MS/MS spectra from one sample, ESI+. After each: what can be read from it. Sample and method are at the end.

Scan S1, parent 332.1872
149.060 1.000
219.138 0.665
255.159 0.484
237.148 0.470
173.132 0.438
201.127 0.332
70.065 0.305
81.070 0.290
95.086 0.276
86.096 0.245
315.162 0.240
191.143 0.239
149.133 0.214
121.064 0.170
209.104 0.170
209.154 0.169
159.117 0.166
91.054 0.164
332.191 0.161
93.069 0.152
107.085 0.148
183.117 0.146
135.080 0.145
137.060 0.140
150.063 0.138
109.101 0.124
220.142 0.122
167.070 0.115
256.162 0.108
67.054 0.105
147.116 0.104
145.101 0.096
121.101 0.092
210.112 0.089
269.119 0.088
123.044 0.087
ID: Composition C16H30NO4S+; not identified further. (p = 0.90). Eluted at 192 s.
Peaks:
- 332.191: precursor
- 315.162: C16H27O4S+ loss of NH3
- 255.159: C14H23O4+ loss of C2H7NS
- 237.148: C14H21O3+ loss of C2H9NOS
- 219.138: C14H19O2+
- 210.112: C11H16NO3+
- 209.154: C13H21O2+
- 201.127: C14H17O+
- 191.143: C13H19O+
- 183.117: C14H15+
- 173.132: C13H17+
- 167.070: C9H11O3+
- 159.117: C12H15+
- 149.133: C11H17+
- 149.060: C9H9O2+
- 147.116: C11H15+
- 145.101: C11H13+
- 137.060: C8H9O2+
- 135.080: C9H11O+
- 123.044: C7H7O2+
- 121.101: C9H13+
- 121.064: C8H9O+
- 109.101: C8H13+
- 107.085: C8H11+
- 95.086: C7H11+
- 93.069: C7H9+
- 91.054: C7H7+
- 81.070: C6H9+
- 67.054: C5H7+

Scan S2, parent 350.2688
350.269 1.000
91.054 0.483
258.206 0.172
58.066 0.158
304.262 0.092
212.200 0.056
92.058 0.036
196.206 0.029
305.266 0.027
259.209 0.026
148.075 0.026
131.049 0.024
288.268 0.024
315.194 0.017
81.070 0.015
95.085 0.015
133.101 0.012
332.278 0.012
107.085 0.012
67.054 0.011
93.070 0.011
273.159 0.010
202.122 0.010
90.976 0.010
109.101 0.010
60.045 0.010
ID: Likely formula C21H36NO3 ([M]+, ion C21H36NO3+). (p = 0.77). Eluted at 194 s.
Peaks:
- 350.269: precursor
- 304.262: C20H34NO+ loss of CH2O2
- 288.268: C20H34N+ loss of CH2O3
- 258.206: C14H28NO3+ loss of C7H8
- 212.200: C13H26NO+
- 196.206: C13H26N+
- 148.075: C9H10NO+
- 131.049: C9H7O+
- 91.054: C7H7+
- 58.066: C3H8N+
Ranked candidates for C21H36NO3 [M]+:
- C[N+](C)(CCCCCCCCCCC(O)C(=O)O)Cc1ccccc1 (in silico) (0.15)
- something else (0.85)

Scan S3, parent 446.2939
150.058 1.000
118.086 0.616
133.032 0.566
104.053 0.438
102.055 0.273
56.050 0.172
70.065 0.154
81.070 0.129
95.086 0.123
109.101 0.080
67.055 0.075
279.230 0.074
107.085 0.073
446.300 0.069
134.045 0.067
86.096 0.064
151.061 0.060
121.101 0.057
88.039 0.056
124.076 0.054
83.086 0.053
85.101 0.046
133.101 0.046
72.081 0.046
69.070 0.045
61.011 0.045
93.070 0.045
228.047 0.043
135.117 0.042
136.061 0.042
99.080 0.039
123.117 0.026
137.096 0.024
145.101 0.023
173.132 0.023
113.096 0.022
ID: Likely formula C23H43NO5S ([M+H]+, ion C23H44NO5S+). (p = 0.91). Eluted at 200 s.
Peaks:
- 279.230: C18H31O2+
- 150.058: C5H12NO2S+
- 135.117: C10H15+
- 134.045: C4H8NO4+
- 133.101: C10H13+
- 133.032: C5H9O2S+
- 124.076: C7H10NO+
- 121.101: C9H13+
- 118.086: C5H12NO2+
- 109.101: C8H13+
- 107.085: C8H11+
- 104.053: C4H10NS+
- 102.055: C4H8NO2+
- 95.086: C7H11+
- 93.070: C7H9+
- 88.039: C3H6NO2+
- 86.096: C5H12N+
- 85.101: C6H13+
- 83.086: C6H11+
- 81.070: C6H9+
- 72.081: C4H10N+
- 70.065: C4H8N+
- 69.070: C5H9+
- 67.055: C5H7+
- 61.011: C2H5S+
- 56.050: C3H6N+

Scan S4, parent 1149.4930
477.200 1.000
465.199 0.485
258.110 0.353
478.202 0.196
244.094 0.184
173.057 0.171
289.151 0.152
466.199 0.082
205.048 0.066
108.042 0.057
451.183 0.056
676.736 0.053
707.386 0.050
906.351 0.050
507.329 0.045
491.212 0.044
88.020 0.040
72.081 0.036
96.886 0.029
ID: No confident match or formula. Eluted at 202 s.

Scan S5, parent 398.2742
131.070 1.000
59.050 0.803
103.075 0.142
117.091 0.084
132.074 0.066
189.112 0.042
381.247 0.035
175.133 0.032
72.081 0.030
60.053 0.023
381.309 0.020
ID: Likely formula C18H36O8 ([M+NH4]+, ion C18H40NO8+). (p = 0.99). Eluted at 198 s.
Peaks:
- 189.112: C9H17O4+
- 131.070: C6H11O3+
- 117.091: C6H13O2+
- 103.075: C5H11O2+
- 59.050: C3H7O+
Ranked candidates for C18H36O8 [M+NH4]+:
- CC(O)COC(C)COC(C)COC(C)COC(C)COC(C)C(=O)O (in silico) (0.20)
- CC(O)COC(C)COC(C)COC(C)C(=O)OC(C)COC(C)CO (0.03)
- something else (0.77)

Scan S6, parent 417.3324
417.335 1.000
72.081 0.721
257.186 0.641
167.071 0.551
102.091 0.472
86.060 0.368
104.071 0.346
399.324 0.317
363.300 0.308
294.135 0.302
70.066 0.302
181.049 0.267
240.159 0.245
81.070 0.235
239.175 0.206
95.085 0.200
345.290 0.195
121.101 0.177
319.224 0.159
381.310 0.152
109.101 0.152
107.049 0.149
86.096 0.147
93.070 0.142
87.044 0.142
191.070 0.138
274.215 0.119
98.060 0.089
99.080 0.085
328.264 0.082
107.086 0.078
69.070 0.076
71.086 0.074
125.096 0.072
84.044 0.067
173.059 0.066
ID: Not annotated. Eluted at 204 s.

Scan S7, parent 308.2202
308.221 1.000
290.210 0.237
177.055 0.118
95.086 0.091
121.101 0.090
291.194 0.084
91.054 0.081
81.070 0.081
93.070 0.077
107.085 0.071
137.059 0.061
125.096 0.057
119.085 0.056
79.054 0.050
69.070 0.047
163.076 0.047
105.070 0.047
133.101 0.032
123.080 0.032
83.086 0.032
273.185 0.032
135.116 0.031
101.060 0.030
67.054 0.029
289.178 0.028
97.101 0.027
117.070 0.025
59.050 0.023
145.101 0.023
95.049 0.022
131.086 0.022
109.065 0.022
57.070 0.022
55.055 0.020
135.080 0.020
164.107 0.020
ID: Tentative composition C18H30NO3+. (p = 0.72). Eluted at 200 s.
Peaks:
- 308.221: precursor
- 291.194: C18H27O3+ loss of NH3
- 290.210: C18H28NO2+ loss of H2O
- 273.185: C18H25O2+ loss of H2O + NH3
- 164.107: C10H14NO+
- 163.076: C10H11O2+
- 145.101: C11H13+
- 137.059: C8H9O2+
- 135.116: C10H15+
- 135.080: C9H11O+
- 133.101: C10H13+
- 131.086: C10H11+
- 125.096: C8H13O+
- 123.080: C8H11O+
- 121.101: C9H13+
- 119.085: C9H11+
- 117.070: C9H9+
- 109.065: C7H9O+
- 107.085: C8H11+
- 105.070: C8H9+
- 101.060: C5H9O2+
- 97.101: C7H13+
- 95.086: C7H11+
- 95.049: C6H7O+
- 93.070: C7H9+
- 91.054: C7H7+
- 83.086: C6H11+
- 81.070: C6H9+
- 79.054: C6H7+
- 69.070: C5H9+
- 67.054: C5H7+
- 59.050: C3H7O+
- 57.070: C4H9+
- 55.055: C4H7+

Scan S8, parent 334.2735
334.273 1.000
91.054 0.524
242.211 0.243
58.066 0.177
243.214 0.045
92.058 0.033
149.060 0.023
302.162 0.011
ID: Likely formula C21H36NO2 ([M]+, ion C21H36NO2+). (p = 0.98). Eluted at 195 s.
Peaks:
- 334.273: precursor
- 242.211: C14H28NO2+ loss of C7H8
- 149.060: C9H9O2+
- 91.054: C7H7+
- 58.066: C3H8N+
Ranked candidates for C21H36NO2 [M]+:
- C[N+](C)(CCCCCCCCCCCC(=O)O)Cc1ccccc1 (in silico) (0.20)
- something else (0.80)

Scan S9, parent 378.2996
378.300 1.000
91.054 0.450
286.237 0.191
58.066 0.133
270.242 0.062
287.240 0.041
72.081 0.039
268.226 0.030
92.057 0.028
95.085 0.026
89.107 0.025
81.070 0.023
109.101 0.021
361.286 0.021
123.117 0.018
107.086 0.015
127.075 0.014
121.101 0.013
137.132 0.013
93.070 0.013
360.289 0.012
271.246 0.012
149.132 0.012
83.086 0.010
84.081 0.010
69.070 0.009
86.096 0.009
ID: Composition C23H40NO3+; not identified further. (p = 1.00). Eluted at 195 s.
Peaks:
- 378.300: precursor
- 286.237: C16H32NO3+ loss of C7H8
- 270.242: C16H32NO2+
- 268.226: C16H30NO2+
- 109.101: C8H13+
- 95.085: C7H11+
- 91.054: C7H7+
- 81.070: C6H9+
- 72.081: C4H10N+
- 58.066: C3H8N+

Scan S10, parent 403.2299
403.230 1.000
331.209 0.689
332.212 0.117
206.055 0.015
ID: Likely formula C18H36O8 ([M+Na]+, ion C18H36NaO8+). (p = 0.96). Eluted at 198 s.
Peaks:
- 403.230: precursor
- 331.209: C15H32NaO6+ loss of C3H4O2
Ranked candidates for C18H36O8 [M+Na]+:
- CCC(C)COCCOCCOCCOCCOCCOCCC(=O)O (0.24)
- CC(O)COC(C)COC(C)COC(C)COC(C)COCCC(=O)O (0.23)
- CCCCCOCCOCCOCCOCCOCCOCCC(=O)O (0.04)
- something else (0.49)

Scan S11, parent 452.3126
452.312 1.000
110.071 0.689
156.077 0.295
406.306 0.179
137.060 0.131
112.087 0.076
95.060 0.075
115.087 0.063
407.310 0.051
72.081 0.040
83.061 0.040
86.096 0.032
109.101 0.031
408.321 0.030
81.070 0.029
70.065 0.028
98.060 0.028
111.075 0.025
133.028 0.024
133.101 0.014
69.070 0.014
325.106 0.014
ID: Likely formula C24H41N3O5 ([M+H]+, ion C24H42N3O5+). Likely class: Carboxylic acids and derivatives. (p = 0.91). Eluted at 202 s.
Peaks:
- 452.312: precursor
- 408.321: C23H42N3O3+ loss of CO2
- 406.306: C23H40N3O3+ loss of CH2O2
- 156.077: C6H10N3O2+
- 137.060: C8H9O2+
- 115.087: C5H11N2O+
- 112.087: C5H10N3+
- 110.071: C5H8N3+
- 109.101: C8H13+
- 98.060: C5H8NO+
- 95.060: C5H7N2+
- 86.096: C5H12N+
- 83.061: C4H7N2+
- 81.070: C6H9+
- 72.081: C4H10N+
- 70.065: C4H8N+
Ranked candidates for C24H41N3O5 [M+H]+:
- O=C(O)CCCCCCCCCCCCCCCCC(=O)NC(Cc1cnc[nH]1)C(=O)O (in silico) (0.12)
- O=C(CCCCCCCC1OC1CCCCCCCCO)NC(Cc1cnc[nH]1)C(=O)O (in silico) (0.04)
- something else (0.84)

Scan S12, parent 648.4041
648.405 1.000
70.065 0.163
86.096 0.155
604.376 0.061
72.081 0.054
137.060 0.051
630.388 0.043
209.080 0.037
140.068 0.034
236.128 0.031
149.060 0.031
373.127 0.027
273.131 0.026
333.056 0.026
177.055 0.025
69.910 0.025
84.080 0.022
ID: Likely formula C30H55N7O7 ([M+Na]+, ion C30H55N7NaO7+). Likely class: Carboxylic acids and derivatives. This ion alone may not settle the call. (p = 0.92). Eluted at 197 s.
Peaks:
- 648.405: precursor
- 604.376: C28H51N7NaO6+ loss of C2H4O
- 373.127: C18H22NaO7+
- 236.128: C13H18NO3+
- 177.055: C10H9O3+
- 149.060: C9H9O2+
- 137.060: C8H9O2+
- 86.096: C5H12N+
- 84.080: C5H10N+
- 72.081: C4H10N+
- 70.065: C4H8N+

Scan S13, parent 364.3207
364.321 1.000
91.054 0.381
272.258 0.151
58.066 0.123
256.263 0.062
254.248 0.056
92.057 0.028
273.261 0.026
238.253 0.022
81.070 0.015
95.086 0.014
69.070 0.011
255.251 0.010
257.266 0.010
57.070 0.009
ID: Composition C23H42NO2+; not identified further. (p = 1.00). Eluted at 196 s.
Peaks:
- 364.321: precursor
- 272.258: C16H34NO2+ loss of C7H8
- 256.263: C16H34NO+
- 254.248: C16H32NO+
- 238.253: C16H32N+
- 91.054: C7H7+
- 58.066: C3H8N+

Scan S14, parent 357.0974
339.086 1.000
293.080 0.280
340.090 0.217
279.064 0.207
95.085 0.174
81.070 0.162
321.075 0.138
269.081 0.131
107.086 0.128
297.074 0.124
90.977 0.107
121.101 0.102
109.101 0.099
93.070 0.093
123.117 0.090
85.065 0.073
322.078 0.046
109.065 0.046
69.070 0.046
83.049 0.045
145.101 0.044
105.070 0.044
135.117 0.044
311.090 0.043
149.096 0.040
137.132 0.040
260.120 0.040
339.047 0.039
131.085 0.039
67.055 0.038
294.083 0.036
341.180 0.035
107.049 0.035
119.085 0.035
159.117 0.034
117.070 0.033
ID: Tentative composition C19H17O7+. (p = 0.86). Eluted at 208 s.
Peaks:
- 339.086: C19H15O6+ loss of H2O
- 321.075: C19H13O5+ loss of 2 H2O
- 311.090: C18H15O5+ loss of CH2O2
- 297.074: C17H13O5+ loss of C2H4O2
- 293.080: C18H13O4+ loss of CH2O2 + H2O
- 279.064: C17H11O4+ loss of C2H6O3
- 269.081: C16H13O4+ loss of C3H4O3
- 145.101: C11H13+
- 109.065: C7H9O+
- 107.086: C8H11+
- 105.070: C8H9+
- 95.085: C7H11+
- 93.070: C7H9+
- 85.065: C5H9O+
- 83.049: C5H7O+
- 81.070: C6H9+
- 69.070: C5H9+

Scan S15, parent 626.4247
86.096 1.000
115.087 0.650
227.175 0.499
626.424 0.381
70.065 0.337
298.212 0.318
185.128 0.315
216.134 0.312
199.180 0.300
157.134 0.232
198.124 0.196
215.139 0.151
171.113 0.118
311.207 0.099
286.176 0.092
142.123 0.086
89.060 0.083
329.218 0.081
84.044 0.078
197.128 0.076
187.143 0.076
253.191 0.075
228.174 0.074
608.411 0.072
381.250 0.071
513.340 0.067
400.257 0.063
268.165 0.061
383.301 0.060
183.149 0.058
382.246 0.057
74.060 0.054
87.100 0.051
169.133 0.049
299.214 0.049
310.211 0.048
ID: Likely formula C30H55N7O7 ([M+H]+, ion C30H56N7O7+). (p = 0.98). Eluted at 196 s.
Peaks:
- 626.424: precursor
- 608.411: C30H54N7O6+ loss of H2O
- 513.340: C24H45N6O6+
- 383.301: C20H39N4O3+
- 381.250: C19H33N4O4+
- 329.218: C15H29N4O4+
- 298.212: C15H28N3O3+
- 268.165: C13H22N3O3+
- 253.191: C14H25N2O2+
- 228.174: C16H22N+
- 227.175: C12H23N2O2+
- 216.134: C9H18N3O3+
- 215.139: C10H19N2O3+
- 199.180: C11H23N2O+
- 198.124: C9H16N3O2+
- 197.128: C10H17N2O2+
- 187.143: C9H19N2O2+
- 185.128: C9H17N2O2+
- 183.149: C10H19N2O+
- 171.113: C8H15N2O2+
- 169.133: C9H17N2O+
- 157.134: C8H17N2O+
- 142.123: C8H16NO+
- 115.087: C5H11N2O+
- 86.096: C5H12N+
- 84.044: C4H6NO+
- 74.060: C3H8NO+
- 70.065: C4H8N+

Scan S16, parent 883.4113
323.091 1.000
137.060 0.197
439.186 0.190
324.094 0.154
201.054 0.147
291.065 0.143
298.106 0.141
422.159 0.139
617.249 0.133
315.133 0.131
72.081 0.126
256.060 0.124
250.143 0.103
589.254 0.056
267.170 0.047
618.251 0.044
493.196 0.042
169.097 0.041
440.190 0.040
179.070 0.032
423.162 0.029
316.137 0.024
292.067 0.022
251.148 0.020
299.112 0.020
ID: Unknown. Eluted at 201 s.

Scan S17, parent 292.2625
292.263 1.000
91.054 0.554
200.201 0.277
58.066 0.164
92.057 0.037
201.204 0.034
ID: Likely formula C19H34NO ([M]+, ion C19H34NO+). (p = 0.97). Eluted at 193 s.
Peaks:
- 292.263: precursor
- 200.201: C12H26NO+ loss of C7H8
- 91.054: C7H7+
- 58.066: C3H8N+
Ranked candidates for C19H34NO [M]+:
- C[N+](C)(CCCCCCCCCCO)Cc1ccccc1 (in silico) (0.22)
- something else (0.78)

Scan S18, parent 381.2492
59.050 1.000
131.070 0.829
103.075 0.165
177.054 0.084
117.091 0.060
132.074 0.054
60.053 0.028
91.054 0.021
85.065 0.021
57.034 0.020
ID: Likely formula C18H36O8 ([M+H]+, ion C18H37O8+). (p = 0.96). Eluted at 198 s.
Peaks:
- 177.054: C10H9O3+
- 131.070: C6H11O3+
- 117.091: C6H13O2+
- 103.075: C5H11O2+
- 59.050: C3H7O+
Ranked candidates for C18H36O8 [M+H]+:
- CC(O)COC(C)COC(C)COC(C)COC(C)COC(C)C(=O)O (in silico) (0.18)
- CC(O)COC(C)COC(C)COC(C)C(=O)OC(C)COC(C)CO (0.05)
- CC(O)COC(C)COC(C)COC(C)COC(C)COCCC(=O)O (0.03)
- something else (0.74)

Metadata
Species: Mus musculus
Mass spectrometer: Q Exactive
Study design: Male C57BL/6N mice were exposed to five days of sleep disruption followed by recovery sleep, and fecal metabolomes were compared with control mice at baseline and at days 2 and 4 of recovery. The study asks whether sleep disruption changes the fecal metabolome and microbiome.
Method: C18 UHPLC, Q Exactive, positive mode
Strain: C57BL/6N
Material: feces
Study: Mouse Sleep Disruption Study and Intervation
Tags: Sleep Disruption
